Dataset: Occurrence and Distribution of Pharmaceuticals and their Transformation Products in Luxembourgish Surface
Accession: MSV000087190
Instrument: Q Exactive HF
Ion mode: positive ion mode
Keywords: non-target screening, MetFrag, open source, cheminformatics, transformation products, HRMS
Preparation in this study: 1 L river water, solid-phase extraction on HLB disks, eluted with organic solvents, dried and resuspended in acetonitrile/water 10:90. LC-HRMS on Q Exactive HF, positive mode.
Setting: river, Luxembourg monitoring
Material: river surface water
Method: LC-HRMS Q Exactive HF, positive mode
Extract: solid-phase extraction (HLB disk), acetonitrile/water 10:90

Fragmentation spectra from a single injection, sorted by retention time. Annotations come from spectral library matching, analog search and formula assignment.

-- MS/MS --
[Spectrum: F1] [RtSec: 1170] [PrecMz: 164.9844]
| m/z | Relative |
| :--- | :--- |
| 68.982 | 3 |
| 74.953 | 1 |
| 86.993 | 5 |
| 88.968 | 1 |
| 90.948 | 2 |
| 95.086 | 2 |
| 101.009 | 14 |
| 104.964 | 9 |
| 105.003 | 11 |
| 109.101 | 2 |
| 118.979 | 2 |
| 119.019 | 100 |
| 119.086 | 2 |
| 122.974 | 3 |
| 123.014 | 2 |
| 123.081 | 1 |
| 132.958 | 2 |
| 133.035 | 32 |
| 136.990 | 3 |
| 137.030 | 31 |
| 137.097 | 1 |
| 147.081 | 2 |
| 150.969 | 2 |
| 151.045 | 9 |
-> No annotation.

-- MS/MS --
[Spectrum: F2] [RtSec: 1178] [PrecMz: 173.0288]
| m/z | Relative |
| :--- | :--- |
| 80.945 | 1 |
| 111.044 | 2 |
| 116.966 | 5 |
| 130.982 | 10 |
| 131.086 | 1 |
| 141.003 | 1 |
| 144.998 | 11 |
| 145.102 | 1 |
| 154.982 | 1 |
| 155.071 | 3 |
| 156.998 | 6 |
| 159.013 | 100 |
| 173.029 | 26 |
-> No annotation.

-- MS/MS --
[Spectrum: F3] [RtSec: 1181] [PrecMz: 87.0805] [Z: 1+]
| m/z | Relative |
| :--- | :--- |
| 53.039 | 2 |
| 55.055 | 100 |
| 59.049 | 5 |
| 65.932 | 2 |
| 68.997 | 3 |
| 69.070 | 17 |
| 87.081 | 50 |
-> Ion C5H11O+, likely [M+H]+ of C5H10O; structure open. Class: Organooxygen compounds. Estimated probability 1.00.
Chance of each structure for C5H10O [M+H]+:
Pentanal, CCCCC=O, p=6%
2-Pentanone, CCCC(C)=O, p=5%
Isovaleraldehyde, CC(C)CC=O, p=5%
something else, p=84%
Peak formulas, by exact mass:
55.055 = C4H7+ loss of CH4O
59.049 = C3H7O+ loss of C2H4
69.070 = C5H9+ loss of H2O
87.081 = C5H11O+ precursor

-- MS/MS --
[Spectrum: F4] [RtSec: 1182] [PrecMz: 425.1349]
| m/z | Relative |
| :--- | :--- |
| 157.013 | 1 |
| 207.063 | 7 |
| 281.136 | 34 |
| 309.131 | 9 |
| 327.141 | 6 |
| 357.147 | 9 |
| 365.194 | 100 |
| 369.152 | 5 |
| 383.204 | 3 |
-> Not annotated.

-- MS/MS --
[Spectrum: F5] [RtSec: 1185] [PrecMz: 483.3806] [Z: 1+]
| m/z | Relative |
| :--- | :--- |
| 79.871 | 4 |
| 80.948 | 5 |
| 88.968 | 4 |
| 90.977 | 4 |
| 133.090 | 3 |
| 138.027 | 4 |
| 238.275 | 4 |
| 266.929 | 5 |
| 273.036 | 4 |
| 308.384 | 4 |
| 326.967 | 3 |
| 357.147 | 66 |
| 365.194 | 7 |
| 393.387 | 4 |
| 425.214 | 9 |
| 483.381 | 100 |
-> No annotation.

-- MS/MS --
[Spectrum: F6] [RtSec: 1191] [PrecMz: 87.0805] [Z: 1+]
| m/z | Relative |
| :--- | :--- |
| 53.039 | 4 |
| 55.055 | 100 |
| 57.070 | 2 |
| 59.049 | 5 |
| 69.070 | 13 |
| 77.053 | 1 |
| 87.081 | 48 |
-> Ion C5H11O+, likely [M+H]+ of C5H10O; structure open. Class: Organooxygen compounds. Estimated probability 1.00.
Chance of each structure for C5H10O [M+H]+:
Pentanal, CCCCC=O, p=6%
2-Pentanone, CCCC(C)=O, p=5%
Isovaleraldehyde, CC(C)CC=O, p=5%
something else, p=84%
Peak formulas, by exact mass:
53.039 = C4H5+ loss of CH6O
55.055 = C4H7+ loss of CH4O
59.049 = C3H7O+ loss of C2H4
69.070 = C5H9+ loss of H2O
87.081 = C5H11O+ precursor

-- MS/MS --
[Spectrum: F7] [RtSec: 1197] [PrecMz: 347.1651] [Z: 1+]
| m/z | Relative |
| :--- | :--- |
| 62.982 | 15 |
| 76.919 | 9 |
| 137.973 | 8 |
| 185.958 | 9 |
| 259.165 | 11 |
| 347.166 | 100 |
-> Unknown.

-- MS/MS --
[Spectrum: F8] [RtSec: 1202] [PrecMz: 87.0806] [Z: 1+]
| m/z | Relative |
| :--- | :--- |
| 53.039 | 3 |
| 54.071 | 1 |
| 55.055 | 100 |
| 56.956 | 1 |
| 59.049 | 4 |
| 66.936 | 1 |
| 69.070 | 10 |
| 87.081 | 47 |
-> Ion C5H11O+, likely [M+H]+ of C5H10O; structure open. Class: Organooxygen compounds. Estimated probability 1.00.
Chance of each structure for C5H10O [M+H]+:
Pentanal, CCCCC=O, p=6%
2-Pentanone, CCCC(C)=O, p=5%
Isovaleraldehyde, CC(C)CC=O, p=5%
something else, p=84%
Peak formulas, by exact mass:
55.055 = C4H7+ loss of CH4O
59.049 = C3H7O+ loss of C2H4
69.070 = C5H9+ loss of H2O
87.081 = C5H11O+ precursor

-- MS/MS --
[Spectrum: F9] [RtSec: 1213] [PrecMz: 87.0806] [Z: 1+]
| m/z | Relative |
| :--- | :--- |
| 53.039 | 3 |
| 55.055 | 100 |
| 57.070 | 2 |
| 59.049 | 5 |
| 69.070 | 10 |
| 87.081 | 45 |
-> Ion C5H11O+, likely [M+H]+ of C5H10O; structure open. Class: Organooxygen compounds. Estimated probability 1.00.
Chance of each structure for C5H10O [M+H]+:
Pentanal, CCCCC=O, p=6%
2-Pentanone, CCCC(C)=O, p=5%
Isovaleraldehyde, CC(C)CC=O, p=5%
something else, p=84%
Peak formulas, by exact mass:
55.055 = C4H7+ loss of CH4O
59.049 = C3H7O+ loss of C2H4
69.070 = C5H9+ loss of H2O
87.081 = C5H11O+ precursor

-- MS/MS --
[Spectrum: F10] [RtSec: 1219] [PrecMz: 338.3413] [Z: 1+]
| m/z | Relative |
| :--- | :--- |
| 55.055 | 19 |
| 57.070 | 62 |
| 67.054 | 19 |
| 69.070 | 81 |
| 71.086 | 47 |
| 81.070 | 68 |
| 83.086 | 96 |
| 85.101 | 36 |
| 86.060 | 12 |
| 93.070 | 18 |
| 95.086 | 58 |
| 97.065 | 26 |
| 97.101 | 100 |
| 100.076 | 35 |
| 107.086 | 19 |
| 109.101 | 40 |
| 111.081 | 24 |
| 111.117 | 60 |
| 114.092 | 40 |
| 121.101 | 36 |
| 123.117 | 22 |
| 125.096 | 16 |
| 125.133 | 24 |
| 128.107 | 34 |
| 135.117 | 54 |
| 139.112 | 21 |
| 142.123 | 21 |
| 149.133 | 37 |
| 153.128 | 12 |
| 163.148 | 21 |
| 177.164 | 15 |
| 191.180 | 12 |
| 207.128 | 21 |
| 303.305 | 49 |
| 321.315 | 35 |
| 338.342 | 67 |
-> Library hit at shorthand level: FA 22:1 amide | C22H43NO | [M+H]+. Double-bond position and branching are not determined. (fatty acid amide).
Peak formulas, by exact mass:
57.070 = C4H9+
67.054 = C5H7+
69.070 = C5H9+
71.086 = C5H11+
81.070 = C6H9+
83.086 = C6H11+
85.101 = C6H13+
86.060 = C4H8NO+
93.070 = C7H9+
95.086 = C7H11+
97.065 = C6H9O+
97.101 = C7H13+
100.076 = C5H10NO+
107.086 = C8H11+
109.101 = C8H13+
111.081 = C7H11O+
111.117 = C8H15+
114.092 = C6H12NO+
121.101 = C9H13+
123.117 = C9H15+
125.096 = C8H13O+
125.133 = C9H17+
128.107 = C7H14NO+
135.117 = C10H15+
139.112 = C9H15O+
142.123 = C8H16NO+
149.133 = C11H17+
153.128 = C10H17O+
163.148 = C12H19+
177.164 = C13H21+
303.305 = C22H39+ loss of H2O + NH3
321.315 = C22H41O+ loss of NH3
338.342 = C22H44NO+ precursor

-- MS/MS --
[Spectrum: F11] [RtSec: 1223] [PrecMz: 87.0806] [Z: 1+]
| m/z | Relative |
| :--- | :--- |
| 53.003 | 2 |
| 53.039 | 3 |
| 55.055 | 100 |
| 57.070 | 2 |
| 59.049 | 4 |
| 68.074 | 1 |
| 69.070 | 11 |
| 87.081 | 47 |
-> Ion C5H11O+, likely [M+H]+ of C5H10O; structure open. Class: Organooxygen compounds. Estimated probability 1.00.
Chance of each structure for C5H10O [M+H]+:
Pentanal, CCCCC=O, p=6%
2-Pentanone, CCCC(C)=O, p=5%
Isovaleraldehyde, CC(C)CC=O, p=5%
something else, p=84%
Peak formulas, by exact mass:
55.055 = C4H7+ loss of CH4O
69.070 = C5H9+ loss of H2O
87.081 = C5H11O+ precursor

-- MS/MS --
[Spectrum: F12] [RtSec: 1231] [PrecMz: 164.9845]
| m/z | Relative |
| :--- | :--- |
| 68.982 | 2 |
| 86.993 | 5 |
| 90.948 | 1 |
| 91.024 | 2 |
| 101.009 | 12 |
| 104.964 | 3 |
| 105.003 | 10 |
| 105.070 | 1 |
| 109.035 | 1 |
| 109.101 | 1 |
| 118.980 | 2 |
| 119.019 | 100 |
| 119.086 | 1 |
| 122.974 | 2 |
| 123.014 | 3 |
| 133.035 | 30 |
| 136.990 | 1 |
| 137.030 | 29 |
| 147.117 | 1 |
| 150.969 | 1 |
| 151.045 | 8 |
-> Unknown.

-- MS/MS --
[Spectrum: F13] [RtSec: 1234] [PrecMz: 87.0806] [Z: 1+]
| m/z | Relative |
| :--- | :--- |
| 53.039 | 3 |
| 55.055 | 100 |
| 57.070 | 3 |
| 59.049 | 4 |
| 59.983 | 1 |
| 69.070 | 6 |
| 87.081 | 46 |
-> Ion C5H11O+, likely [M+H]+ of C5H10O; structure open. Class: Organooxygen compounds. Estimated probability 1.00.
Chance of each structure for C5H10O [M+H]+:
Pentanal, CCCCC=O, p=6%
2-Pentanone, CCCC(C)=O, p=5%
Isovaleraldehyde, CC(C)CC=O, p=5%
something else, p=84%
Peak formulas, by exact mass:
55.055 = C4H7+ loss of CH4O
59.049 = C3H7O+ loss of C2H4
69.070 = C5H9+ loss of H2O
87.081 = C5H11O+ precursor

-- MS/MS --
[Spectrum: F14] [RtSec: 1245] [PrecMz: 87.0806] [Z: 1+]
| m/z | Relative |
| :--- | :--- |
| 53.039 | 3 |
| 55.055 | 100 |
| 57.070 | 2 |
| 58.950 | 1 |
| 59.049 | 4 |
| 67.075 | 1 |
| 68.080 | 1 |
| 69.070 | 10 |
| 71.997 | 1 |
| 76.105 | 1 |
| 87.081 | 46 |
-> Ion C5H11O+, likely [M+H]+ of C5H10O; structure open. Class: Organooxygen compounds. Estimated probability 1.00.
Chance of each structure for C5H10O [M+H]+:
Pentanal, CCCCC=O, p=6%
2-Pentanone, CCCC(C)=O, p=5%
Isovaleraldehyde, CC(C)CC=O, p=5%
something else, p=84%
Peak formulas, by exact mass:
55.055 = C4H7+ loss of CH4O
69.070 = C5H9+ loss of H2O
87.081 = C5H11O+ precursor

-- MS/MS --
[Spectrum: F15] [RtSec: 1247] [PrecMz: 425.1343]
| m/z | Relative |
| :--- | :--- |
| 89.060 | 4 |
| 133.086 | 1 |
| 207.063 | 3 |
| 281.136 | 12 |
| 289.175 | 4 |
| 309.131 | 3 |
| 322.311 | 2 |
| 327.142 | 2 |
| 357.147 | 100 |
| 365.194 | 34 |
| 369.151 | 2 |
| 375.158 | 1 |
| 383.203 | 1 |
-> No annotation.

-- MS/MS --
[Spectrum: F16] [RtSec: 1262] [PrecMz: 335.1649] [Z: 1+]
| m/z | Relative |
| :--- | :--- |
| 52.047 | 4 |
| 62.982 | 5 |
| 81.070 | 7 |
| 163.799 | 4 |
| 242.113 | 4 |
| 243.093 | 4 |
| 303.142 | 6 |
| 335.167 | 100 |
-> Not annotated.

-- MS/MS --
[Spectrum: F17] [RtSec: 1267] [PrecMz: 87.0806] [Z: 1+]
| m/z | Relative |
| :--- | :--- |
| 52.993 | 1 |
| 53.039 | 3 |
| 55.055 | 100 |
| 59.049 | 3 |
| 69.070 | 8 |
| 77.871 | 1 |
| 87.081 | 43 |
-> Ion C5H11O+, likely [M+H]+ of C5H10O; structure open. Class: Organooxygen compounds. Estimated probability 1.00.
Chance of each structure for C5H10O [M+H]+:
Pentanal, CCCCC=O, p=6%
2-Pentanone, CCCC(C)=O, p=5%
Isovaleraldehyde, CC(C)CC=O, p=5%
something else, p=84%
Peak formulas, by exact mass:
55.055 = C4H7+ loss of CH4O
69.070 = C5H9+ loss of H2O
87.081 = C5H11O+ precursor

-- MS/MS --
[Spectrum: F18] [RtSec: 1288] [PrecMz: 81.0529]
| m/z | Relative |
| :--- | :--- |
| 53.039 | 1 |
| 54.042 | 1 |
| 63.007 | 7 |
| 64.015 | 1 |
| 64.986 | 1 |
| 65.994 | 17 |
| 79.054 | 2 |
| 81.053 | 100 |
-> Unassigned.
